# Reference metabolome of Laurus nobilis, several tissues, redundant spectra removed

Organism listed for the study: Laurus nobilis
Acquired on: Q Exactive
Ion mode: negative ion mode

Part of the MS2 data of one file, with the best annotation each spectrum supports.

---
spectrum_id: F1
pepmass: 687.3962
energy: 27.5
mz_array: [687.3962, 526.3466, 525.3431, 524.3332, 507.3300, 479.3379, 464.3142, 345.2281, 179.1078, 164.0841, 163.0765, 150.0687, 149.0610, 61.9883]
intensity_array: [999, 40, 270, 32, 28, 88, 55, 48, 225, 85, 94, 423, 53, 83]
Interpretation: Unassigned.

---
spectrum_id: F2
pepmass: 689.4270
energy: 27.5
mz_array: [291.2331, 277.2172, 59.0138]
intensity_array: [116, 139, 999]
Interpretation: Unassigned.

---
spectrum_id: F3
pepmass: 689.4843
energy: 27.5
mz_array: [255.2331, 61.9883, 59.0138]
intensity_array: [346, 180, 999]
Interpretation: Unknown.

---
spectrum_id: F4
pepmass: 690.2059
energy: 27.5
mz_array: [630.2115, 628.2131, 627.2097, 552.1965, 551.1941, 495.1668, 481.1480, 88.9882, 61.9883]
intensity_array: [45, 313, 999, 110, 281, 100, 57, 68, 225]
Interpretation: No annotation.

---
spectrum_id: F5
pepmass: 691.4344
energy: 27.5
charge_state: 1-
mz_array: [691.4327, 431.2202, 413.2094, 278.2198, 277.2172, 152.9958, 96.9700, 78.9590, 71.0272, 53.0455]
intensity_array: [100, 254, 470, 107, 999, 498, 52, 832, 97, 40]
ion: ["C39H64O8P- (precursor)", null, null, null, "C18H29O2-", "C3H6O5P-", "H2O4P-", "O3P-", null, null]
Interpretation: Fragments are those of a phosphatidic acid. Mass fits PA 18:3_18:3, C39H65O8P, as [M-H]-. Chain lengths come from the fragments; sn-positions and double-bond positions are open.

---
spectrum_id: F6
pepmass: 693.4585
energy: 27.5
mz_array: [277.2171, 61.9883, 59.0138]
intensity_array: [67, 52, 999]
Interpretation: No annotation.

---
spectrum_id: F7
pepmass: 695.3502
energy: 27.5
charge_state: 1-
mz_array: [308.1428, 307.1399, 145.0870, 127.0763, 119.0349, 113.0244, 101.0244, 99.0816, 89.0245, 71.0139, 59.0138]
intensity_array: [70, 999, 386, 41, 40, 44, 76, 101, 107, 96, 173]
ion: [null, "C13H23O8-", "C7H13O3-", "C7H11O2-", "C4H7O4-", "C5H5O3-", "C4H5O3-", "C6H11O-", "C3H5O3-", "C3H3O2-", "C2H3O2-"]
Interpretation: The ion is best explained as C32H55O16-.

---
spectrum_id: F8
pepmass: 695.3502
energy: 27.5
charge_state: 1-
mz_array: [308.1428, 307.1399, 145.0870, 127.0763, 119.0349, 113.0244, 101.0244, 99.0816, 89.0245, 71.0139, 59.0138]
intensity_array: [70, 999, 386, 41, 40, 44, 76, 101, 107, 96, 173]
ion: [null, "C13H23O8-", "C7H13O3-", "C7H11O2-", "C4H7O4-", "C5H5O3-", "C4H5O3-", "C6H11O-", "C3H5O3-", "C3H3O2-", "C2H3O2-"]
Interpretation: Formula only (level 4): ion C32H55O16-; adduct uncertain.

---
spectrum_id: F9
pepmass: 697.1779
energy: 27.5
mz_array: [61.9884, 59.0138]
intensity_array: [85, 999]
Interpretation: Unknown.

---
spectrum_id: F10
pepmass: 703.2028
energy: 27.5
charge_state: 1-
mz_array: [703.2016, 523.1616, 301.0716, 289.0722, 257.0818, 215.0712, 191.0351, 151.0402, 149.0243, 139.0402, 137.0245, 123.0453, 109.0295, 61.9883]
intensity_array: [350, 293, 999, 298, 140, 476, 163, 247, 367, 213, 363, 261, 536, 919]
ion: ["C37H35O14- (precursor)", "C28H27O10-", "C16H13O6-", "C15H13O6-", "C15H13O4-", "C13H11O3-", "C10H7O4-", "C8H7O3-", "C8H5O3-", "C7H7O3-", "C7H5O3-", "C7H7O2-", "C6H5O2-", null]
Interpretation: Ion formula C37H35O14-; adduct and structure open. Estimated probability 0.93.

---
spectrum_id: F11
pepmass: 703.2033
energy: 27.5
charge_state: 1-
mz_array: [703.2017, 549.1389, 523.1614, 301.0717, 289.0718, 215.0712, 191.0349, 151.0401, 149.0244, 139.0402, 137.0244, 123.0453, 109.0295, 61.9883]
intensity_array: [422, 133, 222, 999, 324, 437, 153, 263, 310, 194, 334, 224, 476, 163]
ion: ["C37H35O14- (precursor)", null, "C28H27O10-", "C16H13O6-", "C15H13O6-", "C13H11O3-", "C10H7O4-", "C8H7O3-", "C8H5O3-", "C7H7O3-", "C7H5O3-", "C7H7O2-", "C6H5O2-", null]
Interpretation: Ion formula C37H35O14-; adduct and structure open. Estimated probability 0.93.

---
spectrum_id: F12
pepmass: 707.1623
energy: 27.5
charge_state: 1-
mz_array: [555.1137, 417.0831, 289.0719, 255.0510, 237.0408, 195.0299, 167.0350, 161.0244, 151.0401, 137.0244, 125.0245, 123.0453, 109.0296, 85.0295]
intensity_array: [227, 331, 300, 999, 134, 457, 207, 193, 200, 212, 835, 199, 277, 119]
ion: [null, "C20H17O10-", "C15H13O6-", "C11H11O7-", "C11H9O6-", "C9H7O5-", "C8H7O4-", "C9H5O3-", "C8H7O3-", "C7H5O3-", "C6H5O3-", "C7H7O2-", "C6H5O2-", "C4H5O2-"]
Interpretation: Ion formula C35H31O16-; adduct and structure open. Likely class: Flavonoids. Estimated probability 0.99.

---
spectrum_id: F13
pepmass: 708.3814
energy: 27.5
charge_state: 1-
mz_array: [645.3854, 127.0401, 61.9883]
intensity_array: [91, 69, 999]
ion: [null, "C6H7O3-", null]
Interpretation: Level 4: C33H58NO15-.

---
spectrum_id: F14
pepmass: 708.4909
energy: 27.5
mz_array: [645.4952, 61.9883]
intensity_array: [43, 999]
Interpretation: Unknown.

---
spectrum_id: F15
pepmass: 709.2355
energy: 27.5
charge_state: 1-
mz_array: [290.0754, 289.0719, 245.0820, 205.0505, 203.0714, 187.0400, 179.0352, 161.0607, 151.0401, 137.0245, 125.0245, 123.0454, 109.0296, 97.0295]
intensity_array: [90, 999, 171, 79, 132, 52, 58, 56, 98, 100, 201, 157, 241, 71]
ion: [null, "C15H13O6-", "C14H13O4-", "C11H9O4-", "C12H11O3-", "C11H7O3-", "C9H7O4-", "C10H9O2-", "C8H7O3-", "C7H5O3-", "C6H5O3-", "C7H7O2-", "C6H5O2-", "C5H5O2-"]
Interpretation: C33H41O17- fits the precursor and fragments; [M-H]- of C33H42O17. Structure not assigned.

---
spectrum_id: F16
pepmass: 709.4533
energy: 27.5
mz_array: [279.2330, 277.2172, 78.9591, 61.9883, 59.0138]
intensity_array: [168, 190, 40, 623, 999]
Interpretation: No confident match or formula.

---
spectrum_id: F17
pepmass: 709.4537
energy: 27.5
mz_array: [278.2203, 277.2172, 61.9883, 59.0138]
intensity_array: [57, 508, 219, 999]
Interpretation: Not annotated.

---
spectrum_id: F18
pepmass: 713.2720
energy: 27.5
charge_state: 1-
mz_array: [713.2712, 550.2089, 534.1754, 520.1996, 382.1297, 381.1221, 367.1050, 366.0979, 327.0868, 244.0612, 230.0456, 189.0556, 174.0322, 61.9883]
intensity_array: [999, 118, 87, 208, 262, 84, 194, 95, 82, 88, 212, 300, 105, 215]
ion: ["C39H41N2O11- (precursor)", null, null, null, "C21H20NO6-", "C21H19NO6-•", "C17H19O9-", null, null, "C13H10NO4-", "C12H8NO4-", "C11H9O3-", "C10H6O3-•", null]
Interpretation: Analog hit: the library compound | COc1cc(C2c3c(cc(OC)c(O)c3OC)C=C(C(=O)NCCc3ccc(O)cc3)C2C(=O)NCCc2ccc(O)cc2)cc(OC)c1O | [M-H]- | delta +30.0106 | +CH2O. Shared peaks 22, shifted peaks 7. Likely C39H42N2O11, observed as [M-H]-. Treat the relationship as a lead only.

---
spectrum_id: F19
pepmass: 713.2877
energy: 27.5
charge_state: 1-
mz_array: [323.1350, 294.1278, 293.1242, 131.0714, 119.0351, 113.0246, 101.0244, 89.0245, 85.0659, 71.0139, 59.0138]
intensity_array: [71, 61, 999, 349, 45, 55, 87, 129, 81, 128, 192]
ion: ["C13H23O9-", null, "C12H21O8-", "C6H11O3-", "C4H7O4-", "C5H5O3-", "C4H5O3-", "C3H5O3-", "C5H9O-", "C3H3O2-", "C2H3O2-"]
Interpretation: Level 4: C29H48O17 | [M+HCOO]-.

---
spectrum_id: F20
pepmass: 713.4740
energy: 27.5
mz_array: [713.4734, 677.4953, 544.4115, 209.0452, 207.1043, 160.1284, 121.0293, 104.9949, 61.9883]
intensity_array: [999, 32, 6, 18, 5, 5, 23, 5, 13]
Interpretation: No annotation.

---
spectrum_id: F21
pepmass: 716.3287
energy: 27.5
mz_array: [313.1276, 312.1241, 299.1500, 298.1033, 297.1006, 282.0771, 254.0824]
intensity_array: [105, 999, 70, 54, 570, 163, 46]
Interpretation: No confident match or formula.

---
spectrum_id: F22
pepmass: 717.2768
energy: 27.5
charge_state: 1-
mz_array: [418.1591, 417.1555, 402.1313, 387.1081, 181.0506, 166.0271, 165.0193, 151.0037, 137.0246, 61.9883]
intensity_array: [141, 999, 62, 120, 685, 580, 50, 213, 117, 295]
ion: [null, "C22H25O8-", null, null, "C9H9O4-", "C8H6O4-•", "C8H5O4-", null, "C7H5O3-", null]
Interpretation: Ion formula C36H45O15-; adduct and structure open. Estimated probability 0.96.

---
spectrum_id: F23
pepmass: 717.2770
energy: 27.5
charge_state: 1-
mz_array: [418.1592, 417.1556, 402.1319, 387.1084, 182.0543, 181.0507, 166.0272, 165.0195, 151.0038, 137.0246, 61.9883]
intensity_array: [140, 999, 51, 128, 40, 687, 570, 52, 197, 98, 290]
ion: [null, "C22H25O8-", null, "C20H19O8-", null, "C9H9O4-", "C8H6O4-•", "C8H5O4-", null, "C7H5O3-", null]
Interpretation: Ion formula C36H45O15-; adduct and structure open. Estimated probability 0.96.

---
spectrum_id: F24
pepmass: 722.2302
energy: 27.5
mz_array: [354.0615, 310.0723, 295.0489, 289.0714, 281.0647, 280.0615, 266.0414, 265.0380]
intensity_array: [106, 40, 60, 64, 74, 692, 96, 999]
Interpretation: Not annotated.

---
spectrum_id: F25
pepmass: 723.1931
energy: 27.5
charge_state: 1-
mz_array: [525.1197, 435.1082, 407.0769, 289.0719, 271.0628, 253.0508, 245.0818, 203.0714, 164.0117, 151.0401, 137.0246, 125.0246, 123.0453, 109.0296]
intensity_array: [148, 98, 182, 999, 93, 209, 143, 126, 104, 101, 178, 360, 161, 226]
ion: ["C30H21O9-", null, null, "C15H13O6-", "C15H11O5-", "C15H9O4-", "C14H13O4-", "C12H11O3-", null, "C8H7O3-", "C7H5O3-", "C6H5O3-", "C7H7O2-", "C6H5O2-"]
Interpretation: Ion C36H35O16-, likely [M-H]- of C36H36O16; structure open. Likely class: Flavonoids. Estimated probability 0.99.

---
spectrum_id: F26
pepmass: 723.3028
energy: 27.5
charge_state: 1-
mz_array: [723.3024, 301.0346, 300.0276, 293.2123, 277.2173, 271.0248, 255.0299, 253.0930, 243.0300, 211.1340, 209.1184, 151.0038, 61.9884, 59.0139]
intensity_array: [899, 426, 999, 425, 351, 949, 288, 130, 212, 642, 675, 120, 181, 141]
ion: ["C39H47O13- (precursor)", null, "C15H8O7-•", "C18H29O3-", "C18H29O2-", null, null, "C9H17O8-", "C13H7O5-", "C12H19O3-", "C12H17O3-", null, null, "C2H3O2-"]
Interpretation: Ion formula C39H47O13-; adduct and structure open. Estimated probability 0.91.

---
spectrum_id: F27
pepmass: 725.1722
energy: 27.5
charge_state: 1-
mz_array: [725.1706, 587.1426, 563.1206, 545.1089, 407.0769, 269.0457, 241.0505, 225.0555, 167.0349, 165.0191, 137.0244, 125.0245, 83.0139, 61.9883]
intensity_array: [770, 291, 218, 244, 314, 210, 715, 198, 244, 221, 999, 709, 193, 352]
ion: ["C35H33O17- (precursor)", "C28H27O14-", "C29H23O12-", "C29H21O11-", null, "C15H9O5-", "C14H9O4-", "C14H9O3-", "C8H7O4-", "C8H5O4-", "C7H5O3-", "C6H5O3-", "C4H3O2-", null]
Interpretation: Ion formula C35H33O17-; adduct and structure open. Estimated probability 0.98.

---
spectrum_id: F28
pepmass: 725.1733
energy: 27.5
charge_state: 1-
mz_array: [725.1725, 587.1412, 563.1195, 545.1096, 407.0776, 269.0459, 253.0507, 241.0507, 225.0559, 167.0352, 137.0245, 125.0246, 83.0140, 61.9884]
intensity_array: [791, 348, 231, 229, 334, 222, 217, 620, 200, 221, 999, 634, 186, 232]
ion: ["C35H33O17- (precursor)", "C28H27O14-", "C29H23O12-", "C29H21O11-", "C22H15O8-", "C15H9O5-", "C15H9O4-", "C14H9O4-", "C14H9O3-", "C8H7O4-", "C7H5O3-", "C6H5O3-", "C4H3O2-", null]
Interpretation: Ion formula C35H33O17-; adduct and structure open. Estimated probability 0.98.

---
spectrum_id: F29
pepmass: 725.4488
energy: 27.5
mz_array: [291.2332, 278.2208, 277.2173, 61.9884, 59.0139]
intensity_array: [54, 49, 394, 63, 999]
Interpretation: No confident match or formula.

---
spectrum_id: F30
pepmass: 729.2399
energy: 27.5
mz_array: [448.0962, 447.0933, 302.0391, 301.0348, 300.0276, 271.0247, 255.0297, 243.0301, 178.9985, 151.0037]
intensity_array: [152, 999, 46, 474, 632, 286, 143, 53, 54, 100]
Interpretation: No annotation.

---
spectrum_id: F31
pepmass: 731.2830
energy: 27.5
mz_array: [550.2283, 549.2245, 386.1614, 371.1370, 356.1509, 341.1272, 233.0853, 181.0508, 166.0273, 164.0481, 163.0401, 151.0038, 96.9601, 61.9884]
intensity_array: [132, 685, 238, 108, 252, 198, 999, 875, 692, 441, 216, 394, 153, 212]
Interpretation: Unassigned.

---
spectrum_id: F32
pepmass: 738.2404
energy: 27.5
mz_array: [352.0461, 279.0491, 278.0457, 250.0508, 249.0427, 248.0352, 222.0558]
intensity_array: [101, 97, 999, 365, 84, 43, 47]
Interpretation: Unassigned.

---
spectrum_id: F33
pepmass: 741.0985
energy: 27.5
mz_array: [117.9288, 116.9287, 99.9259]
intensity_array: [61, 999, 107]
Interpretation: Unknown.
